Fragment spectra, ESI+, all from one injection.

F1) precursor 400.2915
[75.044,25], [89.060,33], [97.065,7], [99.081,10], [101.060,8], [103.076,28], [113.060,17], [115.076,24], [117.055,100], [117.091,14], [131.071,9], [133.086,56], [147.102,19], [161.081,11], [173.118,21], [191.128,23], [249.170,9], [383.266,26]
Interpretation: C18H42NO8+; most likely C18H38O8 as [M+NH4]+. No structure assigned. Estimated probability 0.94. tR 310 s.
Assigned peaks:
- 75.044 = C3H7O2+
- 89.060 = C4H9O2+
- 97.065 = C6H9O+
- 99.081 = C6H11O+
- 101.060 = C5H9O2+
- 103.076 = C5H11O2+
- 113.060 = C6H9O2+
- 115.076 = C6H11O2+
- 117.055 = C5H9O3+
- 117.091 = C6H13O2+
- 131.071 = C6H11O3+
- 147.102 = C7H15O3+
- 161.081 = C7H13O4+
- 173.118 = C9H17O3+
- 191.128 = C9H19O4+
- 383.266 = C18H39O8+

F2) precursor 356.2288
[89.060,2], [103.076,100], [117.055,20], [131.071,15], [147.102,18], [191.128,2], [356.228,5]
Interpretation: C15H34NO8+; most likely C15H30O8 as [M+NH4]+. No structure assigned. Likely class: Carboxylic acids and derivatives. Estimated probability 0.97. tR 311 s.
Assigned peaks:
- 103.076 = C5H11O2+
- 117.055 = C5H9O3+
- 131.071 = C6H11O3+
- 147.102 = C7H15O3+
- 356.228 = precursor
Structure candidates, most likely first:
- 9% COCCOCCOCCOCCOCCOCCC(=O)OC as [M+NH4]+
- 3% COCCOCCOCCOCCOCCOCCOCCON as [M+H]+
- 88% none of these

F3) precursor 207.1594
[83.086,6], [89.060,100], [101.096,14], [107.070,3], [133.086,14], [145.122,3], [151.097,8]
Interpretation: Composition C10H23O4+; not identified further. Estimated probability 1.00. tR 315 s.
Assigned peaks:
- 83.086 = C6H11+
- 89.060 = C4H9O2+
- 101.096 = C6H13O+
- 151.097 = C6H15O4+

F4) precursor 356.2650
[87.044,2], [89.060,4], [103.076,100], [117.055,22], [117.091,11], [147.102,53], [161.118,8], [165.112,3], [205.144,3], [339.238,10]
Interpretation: C16H38NO7+; most likely C16H34O7 as [M+NH4]+. No structure assigned. Estimated probability 0.98. tR 317 s.
Assigned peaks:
- 89.060 = C4H9O2+
- 103.076 = C5H11O2+
- 117.055 = C5H9O3+
- 117.091 = C6H13O2+
- 147.102 = C7H15O3+
- 161.118 = C8H17O3+
- 339.238 = C16H35O7+

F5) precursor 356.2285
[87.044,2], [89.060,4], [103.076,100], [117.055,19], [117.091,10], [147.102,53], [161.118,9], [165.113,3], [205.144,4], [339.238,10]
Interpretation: C15H34NO8+; most likely C15H30O8 as [M+NH4]+. No structure assigned. Estimated probability 0.95. tR 317 s.
Assigned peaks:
- 89.060 = C4H9O2+
- 103.076 = C5H11O2+
- 117.055 = C5H9O3+
- 117.091 = C6H13O2+
- 147.102 = C7H15O3+
- 161.118 = C8H17O3+
Structure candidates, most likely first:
- 9% COCCOCCOCCOCCOCCOCCC(=O)OC as [M+NH4]+
- 3% COCCOCCOCCOCCOCCOCCOCCON as [M+H]+
- 88% none of these

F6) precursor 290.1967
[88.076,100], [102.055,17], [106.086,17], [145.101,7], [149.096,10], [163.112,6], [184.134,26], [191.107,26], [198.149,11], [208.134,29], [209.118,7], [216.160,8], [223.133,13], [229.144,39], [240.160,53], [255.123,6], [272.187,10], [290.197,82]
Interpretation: C14H28NO5+; most likely C14H27NO5 as [M+H]+. No structure assigned. Estimated probability 0.98. tR 319 s.
Assigned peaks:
- 88.076 = C4H10NO+
- 102.055 = C4H8NO2+
- 106.086 = C4H12NO2+
- 145.101 = C11H13+
- 149.096 = C10H13O+
- 163.112 = C11H15O+
- 184.134 = C10H18NO2+
- 191.107 = C12H15O2+
- 198.149 = C11H20NO2+
- 208.134 = C12H18NO2+
- 209.118 = C12H17O3+
- 216.160 = C11H22NO3+
- 223.133 = C13H19O3+
- 229.144 = C12H21O4+
- 240.160 = C13H22NO3+
- 272.187 = C14H26NO4+
- 290.197 = precursor
Structure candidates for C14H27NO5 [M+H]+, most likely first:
- 7% O=C(O)CCCCCCCCC(=O)OCCNCCO (in silico)
- 5% 10-[bis(2-hydroxyethyl)amino]-10-oxodecanoic acid, O=C(O)CCCCCCCCC(=O)N(CCO)CCO (in silico)
- 88% none of these

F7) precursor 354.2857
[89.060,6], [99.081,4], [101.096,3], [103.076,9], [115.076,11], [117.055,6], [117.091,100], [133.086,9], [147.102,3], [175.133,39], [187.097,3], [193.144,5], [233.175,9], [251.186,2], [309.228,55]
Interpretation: C17H40NO6+; most likely C17H36O6 as [M+NH4]+. No structure assigned. Likely class: Organooxygen compounds. Estimated probability 0.96. tR 322 s.
Assigned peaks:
- 89.060 = C4H9O2+
- 99.081 = C6H11O+
- 103.076 = C5H11O2+
- 115.076 = C6H11O2+
- 117.055 = C5H9O3+
- 117.091 = C6H13O2+
- 175.133 = C9H19O3+
- 193.144 = C9H21O4+
- 309.228 = C15H33O6+
Structure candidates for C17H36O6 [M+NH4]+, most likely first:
- 43% CCOCC(C)OCC(C)OCC(C)OCC(C)OCC(C)O
- 11% CCOC(C)COC(C)COC(C)COC(C)COC(C)CO
- 3% CCOCCCOCCCOCCCOCCCOCCCO (in silico)
- 43% none of these

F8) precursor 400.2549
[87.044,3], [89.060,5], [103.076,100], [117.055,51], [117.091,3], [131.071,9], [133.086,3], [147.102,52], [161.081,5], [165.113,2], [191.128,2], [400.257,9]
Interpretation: C17H38NO9+; most likely C17H34O9 as [M+NH4]+. No structure assigned. Estimated probability 0.91. tR 325 s.
Assigned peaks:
- 89.060 = C4H9O2+
- 103.076 = C5H11O2+
- 117.055 = C5H9O3+
- 131.071 = C6H11O3+
- 147.102 = C7H15O3+
- 161.081 = C7H13O4+
- 400.257 = precursor
Structure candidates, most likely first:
- 18% COCCOCCOCCOCCOCCOCCOCCC(=O)OC as [M+NH4]+
- 6% CCOCCOCCOCCOCCOCCOCCOCC(=O)OC as [M+NH4]+
- 5% COCCOCCOCCOCCOCCOCCOCCOCCON as [M+H]+
- 71% none of these

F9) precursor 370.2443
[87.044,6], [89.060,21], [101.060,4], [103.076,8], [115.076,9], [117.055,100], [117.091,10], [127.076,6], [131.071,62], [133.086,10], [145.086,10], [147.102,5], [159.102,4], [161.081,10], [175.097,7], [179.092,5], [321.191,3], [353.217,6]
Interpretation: C16H36NO8+; most likely C16H32O8 as [M+NH4]+. No structure assigned. Estimated probability 0.97. tR 327 s.
Assigned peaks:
- 87.044 = C4H7O2+
- 89.060 = C4H9O2+
- 103.076 = C5H11O2+
- 115.076 = C6H11O2+
- 117.055 = C5H9O3+
- 117.091 = C6H13O2+
- 127.076 = C7H11O2+
- 131.071 = C6H11O3+
- 145.086 = C7H13O3+
- 147.102 = C7H15O3+
- 161.081 = C7H13O4+
- 175.097 = C8H15O4+
- 179.092 = C7H15O5+
- 353.217 = C16H33O8+

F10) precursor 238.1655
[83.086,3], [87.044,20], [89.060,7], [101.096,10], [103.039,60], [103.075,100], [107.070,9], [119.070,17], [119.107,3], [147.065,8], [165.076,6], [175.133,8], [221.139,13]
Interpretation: Composition C10H24NO5+; not identified further. Estimated probability 0.99. tR 333 s.
Assigned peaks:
- 87.044 = C4H7O2+
- 89.060 = C4H9O2+
- 101.096 = C6H13O+
- 103.039 = C4H7O3+
- 103.075 = C5H11O2+
- 107.070 = C4H11O3+
- 119.070 = C5H11O3+
- 165.076 = C6H13O5+
- 175.133 = C9H19O3+
- 221.139 = C10H21O5+

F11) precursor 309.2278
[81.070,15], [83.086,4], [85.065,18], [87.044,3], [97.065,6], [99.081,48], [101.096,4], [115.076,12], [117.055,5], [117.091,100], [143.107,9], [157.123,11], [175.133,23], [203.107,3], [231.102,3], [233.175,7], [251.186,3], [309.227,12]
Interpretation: C15H33O6+; most likely C15H32O6 as [M+H]+. No structure assigned. Likely class: Organooxygen compounds. Estimated probability 0.93. tR 333 s.
Assigned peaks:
- 81.070 = C6H9+
- 85.065 = C5H9O+
- 97.065 = C6H9O+
- 99.081 = C6H11O+
- 101.096 = C6H13O+
- 115.076 = C6H11O2+
- 117.055 = C5H9O3+
- 117.091 = C6H13O2+
- 143.107 = C8H15O2+
- 157.123 = C9H17O2+
- 175.133 = C9H19O3+
- 233.175 = C12H25O4+
- 309.227 = precursor
Structure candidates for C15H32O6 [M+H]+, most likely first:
- 19% PPG (5), CC(O)COC(C)COC(C)COC(C)COC(C)CO
- 10% OCCCOCCCOCCCOCCCOCCCO
- 8% CC(O)COCC(C)OC(C)COCC(C)OC(C)CO
- 5% CC(O)COC(C)COCC(C)OCC(C)OCC(C)O
- 3% CC(O)COCC(C)OCC(C)OCC(C)OCC(C)O (in silico)
- 55% none of these

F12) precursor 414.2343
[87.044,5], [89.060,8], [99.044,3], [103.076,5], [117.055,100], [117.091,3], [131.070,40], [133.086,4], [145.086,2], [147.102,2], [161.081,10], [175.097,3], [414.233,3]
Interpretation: C17H36NO10+; most likely C17H32O10 as [M+NH4]+. No structure assigned. Estimated probability 0.98. tR 337 s.
Assigned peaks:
- 87.044 = C4H7O2+
- 89.060 = C4H9O2+
- 103.076 = C5H11O2+
- 117.055 = C5H9O3+
- 131.070 = C6H11O3+
- 161.081 = C7H13O4+
- 414.233 = precursor
Structure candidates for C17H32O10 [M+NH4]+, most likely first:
- 16% CCOC(=O)COCCOCCOCCOCCOCCOCC(=O)OC (in silico)
- 3% COC(=O)CCOCCOCCOCCOCCOCCOCCC(=O)O
- 81% none of these

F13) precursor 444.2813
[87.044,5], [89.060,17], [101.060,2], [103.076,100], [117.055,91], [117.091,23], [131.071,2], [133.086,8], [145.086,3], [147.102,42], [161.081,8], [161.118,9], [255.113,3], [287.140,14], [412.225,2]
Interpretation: C19H42NO10+; most likely C19H38O10 as [M+NH4]+. No structure assigned. Estimated probability 0.96. tR 337 s.
Assigned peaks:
- 87.044 = C4H7O2+
- 89.060 = C4H9O2+
- 103.076 = C5H11O2+
- 117.055 = C5H9O3+
- 117.091 = C6H13O2+
- 147.102 = C7H15O3+
- 161.081 = C7H13O4+
- 161.118 = C8H17O3+
Structure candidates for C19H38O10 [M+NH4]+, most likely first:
- 11% COCCOCCOCCOCCOCCOCCOCCOCCC(=O)OC
- 7% CCOCCOCCOCCOCCOCCOCCOCCOCC(=O)OC
- 82% none of these

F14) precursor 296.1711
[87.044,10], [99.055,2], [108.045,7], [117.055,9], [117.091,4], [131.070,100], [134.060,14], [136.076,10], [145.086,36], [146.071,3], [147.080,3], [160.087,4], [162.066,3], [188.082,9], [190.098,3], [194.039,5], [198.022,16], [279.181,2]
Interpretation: C12H26NO7+; most likely C12H22O7 as [M+NH4]+. No structure assigned. Estimated probability 0.98. tR 339 s.
Assigned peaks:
- 87.044 = C4H7O2+
- 117.055 = C5H9O3+
- 131.070 = C6H11O3+
- 145.086 = C7H13O3+

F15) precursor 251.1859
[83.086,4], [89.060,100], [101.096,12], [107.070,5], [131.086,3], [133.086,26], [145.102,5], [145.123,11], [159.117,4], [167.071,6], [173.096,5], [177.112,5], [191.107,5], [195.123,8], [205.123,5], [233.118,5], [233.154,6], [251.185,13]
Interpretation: Formula C12H26O5, ion [M+H]+. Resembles Tetraethyleneglycol monobutyl ether (CCCCOCCOCCOCCOCCO) but not peak for peak; possibly an isomer. tR 340 s.
Assigned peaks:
- 83.086 = C6H11+
- 89.060 = C4H9O2+
- 101.096 = C6H13O+
- 107.070 = C4H11O3+
- 145.123 = C8H17O2+
- 177.112 = C8H17O4+
- 195.123 = C8H19O5+
- 251.185 = precursor

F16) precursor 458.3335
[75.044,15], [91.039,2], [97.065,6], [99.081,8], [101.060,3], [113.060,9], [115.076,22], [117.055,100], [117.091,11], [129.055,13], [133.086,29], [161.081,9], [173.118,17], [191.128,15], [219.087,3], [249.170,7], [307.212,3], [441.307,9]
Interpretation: C21H48NO9+; most likely C21H44O9 as [M+NH4]+. No structure assigned. Estimated probability 0.95. tR 341 s.
Assigned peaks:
- 75.044 = C3H7O2+
- 97.065 = C6H9O+
- 99.081 = C6H11O+
- 113.060 = C6H9O2+
- 115.076 = C6H11O2+
- 117.055 = C5H9O3+
- 117.091 = C6H13O2+
- 129.055 = C6H9O3+
- 161.081 = C7H13O4+
- 173.118 = C9H17O3+
- 191.128 = C9H19O4+
- 249.170 = C12H25O5+
- 441.307 = C21H45O9+

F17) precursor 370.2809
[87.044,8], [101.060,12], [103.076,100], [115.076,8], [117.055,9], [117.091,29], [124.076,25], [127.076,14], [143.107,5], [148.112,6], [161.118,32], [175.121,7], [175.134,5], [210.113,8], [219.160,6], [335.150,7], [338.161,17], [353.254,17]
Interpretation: Composition C17H40NO7+; not identified further. Estimated probability 0.94. tR 342 s.
Assigned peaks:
- 87.044 = C4H7O2+
- 101.060 = C5H9O2+
- 103.076 = C5H11O2+
- 115.076 = C6H11O2+
- 117.055 = C5H9O3+
- 117.091 = C6H13O2+
- 127.076 = C7H11O2+
- 143.107 = C8H15O2+
- 161.118 = C8H17O3+
- 175.134 = C9H19O3+
- 353.254 = C17H37O7+

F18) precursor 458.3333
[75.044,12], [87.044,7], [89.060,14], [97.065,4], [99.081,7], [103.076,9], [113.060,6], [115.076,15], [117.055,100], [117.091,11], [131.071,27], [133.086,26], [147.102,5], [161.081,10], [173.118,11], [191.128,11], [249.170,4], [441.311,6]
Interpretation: C21H48NO9+; most likely C21H44O9 as [M+NH4]+. No structure assigned. Estimated probability 0.98. tR 347 s.
Assigned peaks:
- 75.044 = C3H7O2+
- 87.044 = C4H7O2+
- 89.060 = C4H9O2+
- 97.065 = C6H9O+
- 99.081 = C6H11O+
- 103.076 = C5H11O2+
- 113.060 = C6H9O2+
- 115.076 = C6H11O2+
- 117.055 = C5H9O3+
- 117.091 = C6H13O2+
- 131.071 = C6H11O3+
- 147.102 = C7H15O3+
- 161.081 = C7H13O4+
- 173.118 = C9H17O3+
- 191.128 = C9H19O4+
- 249.170 = C12H25O5+

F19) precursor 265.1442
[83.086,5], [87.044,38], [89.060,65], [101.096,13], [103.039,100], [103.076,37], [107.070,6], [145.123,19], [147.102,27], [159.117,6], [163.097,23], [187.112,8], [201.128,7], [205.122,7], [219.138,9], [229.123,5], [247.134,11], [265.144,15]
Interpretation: Composition C15H21O4+; not identified further. Estimated probability 1.00. tR 349 s.
Assigned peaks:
- 83.086 = C6H11+
- 87.044 = C4H7O2+
- 101.096 = C6H13O+
- 103.039 = C4H7O3+
- 103.076 = C5H11O2+
- 107.070 = C4H11O3+
- 145.123 = C8H17O2+
- 147.102 = C7H15O3+
- 159.117 = C12H15+
- 163.097 = C7H15O4+
- 187.112 = C13H15O+
- 201.128 = C14H17O+
- 205.122 = C13H17O2+
- 219.138 = C14H19O2+
- 229.123 = C15H17O2+
- 247.134 = C15H19O3+
- 265.144 = precursor

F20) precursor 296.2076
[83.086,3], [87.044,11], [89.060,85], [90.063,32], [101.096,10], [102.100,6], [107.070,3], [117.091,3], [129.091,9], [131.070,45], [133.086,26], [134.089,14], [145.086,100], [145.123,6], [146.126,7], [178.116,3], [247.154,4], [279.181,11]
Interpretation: C13H30NO6+; most likely C13H26O6 as [M+NH4]+. No structure assigned. Estimated probability 0.99. tR 350 s.
Assigned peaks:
- 87.044 = C4H7O2+
- 89.060 = C4H9O2+
- 101.096 = C6H13O+
- 129.091 = C7H13O2+
- 131.070 = C6H11O3+
- 145.086 = C7H13O3+
- 145.123 = C8H17O2+
- 247.154 = C12H23O5+
- 279.181 = C13H27O6+

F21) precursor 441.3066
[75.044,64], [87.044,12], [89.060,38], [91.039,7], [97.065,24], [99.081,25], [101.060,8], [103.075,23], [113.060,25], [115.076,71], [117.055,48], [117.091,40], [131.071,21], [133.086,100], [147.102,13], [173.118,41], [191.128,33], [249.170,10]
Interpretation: C21H45O9+; most likely C21H44O9 as [M+H]+. No structure assigned. Estimated probability 0.97. tR 351 s.
Assigned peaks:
- 75.044 = C3H7O2+
- 87.044 = C4H7O2+
- 89.060 = C4H9O2+
- 91.039 = C3H7O3+
- 97.065 = C6H9O+
- 99.081 = C6H11O+
- 101.060 = C5H9O2+
- 103.075 = C5H11O2+
- 113.060 = C6H9O2+
- 115.076 = C6H11O2+
- 117.055 = C5H9O3+
- 117.091 = C6H13O2+
- 131.071 = C6H11O3+
- 147.102 = C7H15O3+
- 173.118 = C9H17O3+
- 191.128 = C9H19O4+
- 249.170 = C12H25O5+

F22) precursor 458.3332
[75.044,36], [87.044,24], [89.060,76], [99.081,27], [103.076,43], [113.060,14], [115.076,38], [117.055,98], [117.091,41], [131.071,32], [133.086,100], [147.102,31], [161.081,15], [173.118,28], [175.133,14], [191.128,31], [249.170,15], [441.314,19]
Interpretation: C21H48NO9+; most likely C21H44O9 as [M+NH4]+. No structure assigned. Estimated probability 0.98. tR 354 s.
Assigned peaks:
- 75.044 = C3H7O2+
- 87.044 = C4H7O2+
- 89.060 = C4H9O2+
- 99.081 = C6H11O+
- 103.076 = C5H11O2+
- 113.060 = C6H9O2+
- 115.076 = C6H11O2+
- 117.055 = C5H9O3+
- 117.091 = C6H13O2+
- 131.071 = C6H11O3+
- 147.102 = C7H15O3+
- 161.081 = C7H13O4+
- 173.118 = C9H17O3+
- 175.133 = C9H19O3+
- 191.128 = C9H19O4+
- 249.170 = C12H25O5+

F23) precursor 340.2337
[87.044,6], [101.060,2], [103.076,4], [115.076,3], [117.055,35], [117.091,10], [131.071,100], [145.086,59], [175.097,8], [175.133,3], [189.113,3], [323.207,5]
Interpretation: C15H34NO7+; most likely C15H30O7 as [M+NH4]+. No structure assigned. Estimated probability 0.98. tR 356 s.
Assigned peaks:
- 87.044 = C4H7O2+
- 117.055 = C5H9O3+
- 117.091 = C6H13O2+
- 131.071 = C6H11O3+
- 145.086 = C7H13O3+
- 175.097 = C8H15O4+
- 323.207 = C15H31O7+

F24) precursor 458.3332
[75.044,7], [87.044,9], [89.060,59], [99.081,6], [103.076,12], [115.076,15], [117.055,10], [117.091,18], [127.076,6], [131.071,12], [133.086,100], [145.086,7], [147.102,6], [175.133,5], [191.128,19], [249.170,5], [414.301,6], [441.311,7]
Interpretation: C21H48NO9+; most likely C21H44O9 as [M+NH4]+. No structure assigned. Estimated probability 0.98. tR 360 s.
Assigned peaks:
- 75.044 = C3H7O2+
- 87.044 = C4H7O2+
- 89.060 = C4H9O2+
- 99.081 = C6H11O+
- 103.076 = C5H11O2+
- 115.076 = C6H11O2+
- 117.055 = C5H9O3+
- 117.091 = C6H13O2+
- 127.076 = C7H11O2+
- 131.071 = C6H11O3+
- 145.086 = C7H13O3+
- 147.102 = C7H15O3+
- 175.133 = C9H19O3+
- 191.128 = C9H19O4+
- 249.170 = C12H25O5+

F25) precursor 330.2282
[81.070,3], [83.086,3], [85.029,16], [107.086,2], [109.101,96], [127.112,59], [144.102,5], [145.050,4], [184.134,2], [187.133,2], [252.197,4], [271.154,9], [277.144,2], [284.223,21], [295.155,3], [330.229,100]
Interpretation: C17H32NO5+; most likely C17H31NO5 as [M+H]+. No structure assigned. Estimated probability 0.86. tR 360 s.
Assigned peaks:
- 85.029 = C4H5O2+
- 109.101 = C8H13+
- 127.112 = C8H15O+
- 144.102 = C7H14NO2+
- 252.197 = C15H26NO2+
- 271.154 = C14H23O5+
- 284.223 = C16H30NO3+
- 330.229 = precursor

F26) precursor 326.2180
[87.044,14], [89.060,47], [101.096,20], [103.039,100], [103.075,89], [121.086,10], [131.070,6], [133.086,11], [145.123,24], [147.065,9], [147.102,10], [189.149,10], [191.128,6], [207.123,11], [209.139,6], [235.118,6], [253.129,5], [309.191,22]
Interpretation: C14H32NO7+; most likely C14H28O7 as [M+NH4]+. No structure assigned. Estimated probability 0.99. tR 363 s.
Assigned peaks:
- 87.044 = C4H7O2+
- 89.060 = C4H9O2+
- 101.096 = C6H13O+
- 103.039 = C4H7O3+
- 103.075 = C5H11O2+
- 121.086 = C5H13O3+
- 131.070 = C6H11O3+
- 145.123 = C8H17O2+
- 147.065 = C6H11O4+
- 147.102 = C7H15O3+
- 189.149 = C10H21O3+
- 191.128 = C9H19O4+
- 207.123 = C9H19O5+
- 209.139 = C9H21O5+
- 253.129 = C10H21O7+
- 309.191 = C14H29O7+
Structure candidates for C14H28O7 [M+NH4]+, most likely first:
- 46% 2-[2-[2-[2-(2-butoxyethoxy)ethoxy]ethoxy]ethoxy]acetic acid, CCCCOCCOCCOCCOCCOCC(=O)O
- 54% none of these

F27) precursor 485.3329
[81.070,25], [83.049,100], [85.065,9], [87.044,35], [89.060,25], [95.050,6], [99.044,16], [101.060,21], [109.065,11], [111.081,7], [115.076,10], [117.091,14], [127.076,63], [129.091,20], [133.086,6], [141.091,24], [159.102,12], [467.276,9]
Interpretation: C23H49O10+; most likely C23H48O10 as [M+H]+. No structure assigned. Estimated probability 0.91. tR 369 s.
Assigned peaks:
- 81.070 = C6H9+
- 83.049 = C5H7O+
- 85.065 = C5H9O+
- 87.044 = C4H7O2+
- 89.060 = C4H9O2+
- 95.050 = C6H7O+
- 99.044 = C5H7O2+
- 101.060 = C5H9O2+
- 109.065 = C7H9O+
- 111.081 = C7H11O+
- 115.076 = C6H11O2+
- 117.091 = C6H13O2+
- 127.076 = C7H11O2+
- 129.091 = C7H13O2+
- 141.091 = C8H13O2+
- 159.102 = C8H15O3+

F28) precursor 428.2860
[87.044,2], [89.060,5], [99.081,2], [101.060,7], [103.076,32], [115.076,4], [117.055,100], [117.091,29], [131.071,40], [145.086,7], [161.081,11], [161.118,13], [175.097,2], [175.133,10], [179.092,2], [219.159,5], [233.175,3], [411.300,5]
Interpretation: C19H42NO9+; most likely C19H38O9 as [M+NH4]+. No structure assigned. Likely class: Carboxylic acids and derivatives. Estimated probability 0.95. tR 380 s.
Assigned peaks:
- 89.060 = C4H9O2+
- 101.060 = C5H9O2+
- 103.076 = C5H11O2+
- 115.076 = C6H11O2+
- 117.055 = C5H9O3+
- 117.091 = C6H13O2+
- 131.071 = C6H11O3+
- 145.086 = C7H13O3+
- 161.081 = C7H13O4+
- 161.118 = C8H17O3+
- 175.133 = C9H19O3+
- 219.159 = C11H23O4+

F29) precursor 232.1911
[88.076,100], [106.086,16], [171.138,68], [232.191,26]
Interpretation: Composition C12H26NO3+; not identified further. Likely class: Fatty Acyls. Estimated probability 1.00. tR 380 s.
Assigned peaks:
- 88.076 = C4H10NO+
- 106.086 = C4H12NO2+
- 171.138 = C10H19O2+
- 232.191 = precursor

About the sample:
Source given for the study: environmental samples
Acquired on: Q Exactive
Study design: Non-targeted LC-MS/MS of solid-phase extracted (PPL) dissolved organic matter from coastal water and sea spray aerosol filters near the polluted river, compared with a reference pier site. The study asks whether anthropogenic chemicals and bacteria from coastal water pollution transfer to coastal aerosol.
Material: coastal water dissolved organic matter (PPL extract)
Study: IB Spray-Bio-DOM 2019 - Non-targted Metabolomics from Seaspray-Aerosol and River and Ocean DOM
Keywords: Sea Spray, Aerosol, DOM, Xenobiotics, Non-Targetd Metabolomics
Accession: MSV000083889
